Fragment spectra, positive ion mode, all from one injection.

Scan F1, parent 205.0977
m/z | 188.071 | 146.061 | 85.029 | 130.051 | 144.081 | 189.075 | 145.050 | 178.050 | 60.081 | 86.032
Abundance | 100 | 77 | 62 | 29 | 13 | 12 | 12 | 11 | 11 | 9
label | C11H10NO2+ (NH3 lost) | C9H8NO+ (C2H5NO lost) | - | - | C10H10N+ (CH3NO2 lost) | - | - | - | - | -
Result: Level 3: C11H12N2O2 | [M+H]+ | Tryptophan or isomer | NC(Cc1c[nH]c2ccccc12)C(=O)O Alternative with the same formula: O=C(O)CNCc1c[nH]c2ccccc12. RT 93 s.

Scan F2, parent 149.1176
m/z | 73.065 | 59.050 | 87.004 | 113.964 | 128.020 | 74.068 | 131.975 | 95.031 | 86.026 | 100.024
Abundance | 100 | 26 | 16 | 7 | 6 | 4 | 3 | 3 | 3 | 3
label | C4H9O+ (C3H8O2 lost) | C3H7O+ (C4H10O2 lost) | - | - | - | - | - | - | - | -
Result: Ion C7H17O3+, likely [M+H]+ of C7H16O3; structure open. Class: Organooxygen compounds. (p = 0.94). RT 97 s.
Candidates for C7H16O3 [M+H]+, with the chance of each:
1-(1-methoxypropan-2-yloxy)propan-2-ol, COCC(C)OCC(C)O: 0.13
2-(2-methoxypropoxy)propan-1-ol, COC(C)COC(C)CO: 0.05
other: 0.82

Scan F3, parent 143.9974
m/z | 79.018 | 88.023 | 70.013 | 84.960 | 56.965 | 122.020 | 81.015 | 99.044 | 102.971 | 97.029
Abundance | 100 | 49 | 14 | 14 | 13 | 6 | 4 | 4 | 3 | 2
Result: Unknown. RT 100 s.

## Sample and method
Sample origin: Mus musculus
Acquired on: Q Exactive
Preparation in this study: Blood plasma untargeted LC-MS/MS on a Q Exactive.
Material: blood plasma
Time: 10 weeks
Title: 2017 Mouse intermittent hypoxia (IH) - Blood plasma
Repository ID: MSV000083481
